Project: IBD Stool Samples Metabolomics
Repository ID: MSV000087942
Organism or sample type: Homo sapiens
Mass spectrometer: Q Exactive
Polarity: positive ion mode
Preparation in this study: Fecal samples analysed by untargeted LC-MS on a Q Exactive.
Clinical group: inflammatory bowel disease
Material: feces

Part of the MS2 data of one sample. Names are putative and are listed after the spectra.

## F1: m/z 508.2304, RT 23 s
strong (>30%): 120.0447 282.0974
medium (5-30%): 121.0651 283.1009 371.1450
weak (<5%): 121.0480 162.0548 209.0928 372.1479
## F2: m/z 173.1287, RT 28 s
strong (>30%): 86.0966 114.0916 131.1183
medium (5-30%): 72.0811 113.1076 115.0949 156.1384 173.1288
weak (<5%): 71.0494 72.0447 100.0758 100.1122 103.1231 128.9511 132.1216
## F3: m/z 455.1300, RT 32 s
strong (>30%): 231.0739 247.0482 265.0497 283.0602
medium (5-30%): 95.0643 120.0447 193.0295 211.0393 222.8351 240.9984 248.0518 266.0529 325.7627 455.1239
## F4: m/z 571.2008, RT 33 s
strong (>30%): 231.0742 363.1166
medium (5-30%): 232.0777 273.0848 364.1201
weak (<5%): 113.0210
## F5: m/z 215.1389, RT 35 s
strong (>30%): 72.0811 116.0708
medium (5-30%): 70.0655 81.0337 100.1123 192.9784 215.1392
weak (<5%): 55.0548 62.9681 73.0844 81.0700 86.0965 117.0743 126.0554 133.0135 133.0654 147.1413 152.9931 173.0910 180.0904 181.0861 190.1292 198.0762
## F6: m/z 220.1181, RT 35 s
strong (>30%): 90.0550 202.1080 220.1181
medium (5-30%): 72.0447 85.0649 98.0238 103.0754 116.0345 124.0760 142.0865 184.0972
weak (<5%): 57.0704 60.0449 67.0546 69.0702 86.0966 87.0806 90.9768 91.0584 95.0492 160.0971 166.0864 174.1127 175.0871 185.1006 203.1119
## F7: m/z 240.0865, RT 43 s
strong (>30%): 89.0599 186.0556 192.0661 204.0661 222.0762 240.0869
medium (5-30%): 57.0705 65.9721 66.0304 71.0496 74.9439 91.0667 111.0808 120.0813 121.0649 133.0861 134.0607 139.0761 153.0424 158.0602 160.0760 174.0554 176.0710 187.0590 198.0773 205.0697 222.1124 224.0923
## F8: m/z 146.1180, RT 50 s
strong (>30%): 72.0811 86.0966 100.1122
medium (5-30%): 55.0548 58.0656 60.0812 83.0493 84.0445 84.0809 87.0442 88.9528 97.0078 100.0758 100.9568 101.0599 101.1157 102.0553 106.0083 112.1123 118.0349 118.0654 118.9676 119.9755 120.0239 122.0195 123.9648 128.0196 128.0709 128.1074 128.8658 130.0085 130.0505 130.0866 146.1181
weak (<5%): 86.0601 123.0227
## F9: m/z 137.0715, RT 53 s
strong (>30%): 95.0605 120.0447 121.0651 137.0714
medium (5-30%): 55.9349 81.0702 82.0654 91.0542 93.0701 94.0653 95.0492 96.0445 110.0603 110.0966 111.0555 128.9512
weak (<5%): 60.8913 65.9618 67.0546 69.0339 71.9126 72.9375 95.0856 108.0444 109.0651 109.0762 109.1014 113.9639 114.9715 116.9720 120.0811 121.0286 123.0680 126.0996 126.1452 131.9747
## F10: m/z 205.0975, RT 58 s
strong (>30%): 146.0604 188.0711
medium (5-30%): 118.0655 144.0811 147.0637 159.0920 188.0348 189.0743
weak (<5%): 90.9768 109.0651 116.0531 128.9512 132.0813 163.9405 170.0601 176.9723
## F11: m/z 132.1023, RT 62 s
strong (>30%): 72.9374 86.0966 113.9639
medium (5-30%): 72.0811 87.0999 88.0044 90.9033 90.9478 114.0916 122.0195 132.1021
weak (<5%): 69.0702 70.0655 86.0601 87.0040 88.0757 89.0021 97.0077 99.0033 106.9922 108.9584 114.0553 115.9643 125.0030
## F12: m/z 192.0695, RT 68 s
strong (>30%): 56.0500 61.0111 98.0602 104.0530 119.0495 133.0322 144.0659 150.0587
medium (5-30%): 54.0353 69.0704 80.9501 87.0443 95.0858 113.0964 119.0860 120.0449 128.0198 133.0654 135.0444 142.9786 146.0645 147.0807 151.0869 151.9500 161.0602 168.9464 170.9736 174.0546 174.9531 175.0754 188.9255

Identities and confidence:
F1 (508.2304): No annotation.
F2 (173.1287): [M+H]+, C8H16N2O2, CC(=O)NCCCCNC(C)=O, N-(4-acetamidobutyl)acetamide [level 2].
Fragment ions: 71.0494: C4H7O+ (loss of C4H10N2O); 72.0447: C3H6NO+ (loss of C5H11NO); 72.0811: C4H10N+ (loss of C4H7NO2); 86.0966: C5H12N+ (loss of C3H5NO2); 100.0758: C5H10NO+ (loss of C3H7NO); 103.1231: C5H15N2+ (loss of C3H2O2); 113.1076: C6H13N2+ (loss of C2H4O2); 114.0916: C6H12NO+ (loss of C2H5NO); 131.1183: C6H15N2O+ (loss of C2H2O); 173.1288: C8H17N2O2+ (precursor)
F3 (455.1300): No confident match or formula.
F4 (571.2008): Unassigned.
F5 (215.1389): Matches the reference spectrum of Valylproline. Formula C10H18N2O3, ion [M+H]+, structure CC(C)C(N)C(=O)N1CCCC1C(=O)O.
Fragment ions: 55.0548: C4H7+ (loss of C6H12N2O3); 70.0655: C4H8N+ pyrrolinium (proline/pyrrolidine immonium); 72.0811: C4H10N+ valine immonium; 86.0965: C5H12N+ (loss of C5H7NO3); 116.0708: C5H10NO2+ (loss of C5H9NO); 215.1392: C10H19N2O3+ (precursor)
F6 (220.1181): Level 2: pantothenic acid | C9H17NO5 | [M+H]+ | CC(C)(CO)C(O)C(=O)NCCC(=O)O.
Fragment ions: 57.0704: C4H9+ (loss of C5H9NO5); 67.0546: C5H7+ (loss of C4H11NO5); 69.0702: C5H9+ (loss of C4H9NO5); 72.0447: C3H6NO+ (loss of C6H12O4); 85.0649: C5H9O+ (loss of C4H9NO4); 86.0966: C5H12N+ (loss of C4H6O5); 87.0806: C5H11O+ (loss of C4H7NO4); 90.0550: C3H8NO2+ (loss of C6H10O3); 95.0492: C6H7O+ (loss of C3H11NO4); 98.0238: C4H4NO2+ (loss of C5H14O3); 103.0754: C5H11O2+ (loss of C4H7NO3); 116.0345: C4H6NO3+ (loss of C5H12O2); 124.0760: C7H10NO+ (loss of C2H8O4); 142.0865: C7H12NO2+ (loss of C2H6O3); 160.0971: C7H14NO3+ (loss of C2H4O2); 166.0864: C9H12NO2+ (loss of 3 H2O); 174.1127: C8H16NO3+ (loss of CH2O2); 184.0972: C9H14NO3+ (loss of 2 H2O); 202.1080: C9H16NO4+ (loss of H2O); 220.1181: C9H18NO5+ (precursor)
F7 (240.0865): Likely formula C11H13NO5 ([M+H]+, ion C11H14NO5+).
Fragment ions: 57.0705: C4H9+ (loss of C7H5NO5); 71.0496: C4H7O+ (loss of C7H7NO4); 89.0599: C4H9O2+ (loss of C7H5NO3); 111.0808: C7H11O+ (loss of C4H3NO4); 120.0813: C8H10N+ (loss of C3H4O5); 121.0649: C8H9O+ (loss of C3H5NO4); 134.0607: C8H8NO+ (loss of C3H6O4); 139.0761: C8H11O2+ (loss of C3H3NO3); 153.0424: C7H7NO3+•; 158.0602: C10H8NO+ (loss of CH6O4); 160.0760: C10H10NO+ (loss of CH4O4); 174.0554: C10H8NO2+ (loss of CH6O3); 176.0710: C10H10NO2+ (loss of CH2O2 + H2O); 186.0556: C11H8NO2+ (loss of 3 H2O); 192.0661: C10H10NO3+ (loss of CH4O2); 198.0773: C9H12NO4+ (loss of C2H2O); 204.0661: C11H10NO3+ (loss of 2 H2O); 222.0762: C11H12NO4+ (loss of H2O); 240.0869: C11H14NO5+ (precursor)
F8 (146.1180): The ion is C7H16NO2+.
Fragment ions: 55.0548: C4H7+ (loss of C3H9NO2); 58.0656: C3H8N+ (loss of C4H8O2); 60.0812: C3H10N+ (loss of C4H6O2); 72.0811: C4H10N+ (loss of C3H6O2); 83.0493: C5H7O+ (loss of C2H9NO); 84.0445: C4H6NO+ (loss of C3H10O); 84.0809: C5H10N+ (loss of C2H6O2); 86.0601: C4H8NO+ (loss of C3H8O); 86.0966: C5H12N+ (loss of C2H4O2); 87.0442: C4H7O2+ (loss of C3H9N); 100.0758: C5H10NO+ (loss of C2H6O); 100.1122: C6H14N+ (loss of CH2O2); 101.0599: C5H9O2+ (loss of C2H7N); 102.0553: C4H8NO2+ (loss of C3H8); 128.1074: C7H14NO+ (loss of H2O); 130.0866: C6H12NO2+ (loss of CH4); 146.1181: C7H16NO2+ (precursor)
F9 (137.0715): The ion is C7H9N2O+.
Fragment ions: 67.0546: C5H7+ (loss of C2H2N2O); 69.0339: C4H5O+ (loss of C3H4N2); 81.0702: C6H9+ (loss of CN2O); 82.0654: C5H8N+ (loss of C2HNO); 94.0653: C6H8N+ (loss of HNCO); 95.0492: C6H7O+ (loss of CH2N2); 95.0605: C5H7N2+ (loss of C2H2O); 96.0445: C5H6NO+ (loss of C2H3N); 108.0444: C6H6NO+ (loss of CH3N); 109.0762: C6H9N2+ (loss of CO); 110.0603: C6H8NO+ (loss of HCN); 111.0555: C5H7N2O+ (loss of C2H2); 120.0447: C7H6NO+ (loss of NH3); 137.0714: C7H9N2O+ (precursor)
F10 (205.0975): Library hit: Tryptophan; C11H12N2O2; [M+H]+; NC(Cc1c[nH]c2ccccc12)C(=O)O. Ambiguous: O=C(O)CNCc1c[nH]c2ccccc12 fits too.
Fragment ions: 118.0655: C8H8N+ (loss of C3H5NO2); 132.0813: C9H10N+ (loss of C2H3NO2); 144.0811: C10H10N+ (loss of CH3NO2); 146.0604: C9H8NO+ (loss of C2H5NO); 159.0920: C10H11N2+ (loss of CH2O2); 170.0601: C11H8NO+ (loss of H2O + NH3); 188.0711: C11H10NO2+ (loss of NH3)
F11 (132.1023): Likely formula C6H13NO2 ([M+H]+, ion C6H14NO2+).
Fragment ions: 69.0702: C5H9+ (loss of CH5NO2); 72.0811: C4H10N+ (loss of C2H4O2); 86.0966: C5H12N+ (loss of CH2O2); 114.0916: C6H12NO+ (loss of H2O); 132.1021: C6H14NO2+ (precursor)
Possible structures for C6H13NO2 [M+H]+ (probability): Leucine, CC(C)CC(N)C(=O)O, p=29%; Isoleucine, CCC(C)C(N)C(=O)O, p=12%; Norleucine, CCCCC(N)C(=O)O, p=5%; something else, p=54%
F12 (192.0695): Formula C7H13NO3S, ion [M+H]+. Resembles N-acetyl-dl-methionine (CSCCC(NC(C)=O)C(=O)O) but not peak for peak; possibly an isomer. Alternative with the same formula: CCCC(=O)NC(CS)C(=O)O.
Fragment ions: 56.0500: C3H6N+ (loss of C4H8O3S); 61.0111: C2H5S+ (loss of C5H9NO3); 98.0602: C5H8NO+ (loss of C2H6O2S); 104.0530: C4H10NS+ (loss of C3H4O3); 133.0322: C5H9O2S+ (loss of C2H5NO); 144.0659: C6H10NO3+ (loss of CH4S); 146.0645: C6H12NOS+ (loss of CH2O2); 150.0587: C5H12NO2S+ (loss of C2H2O)
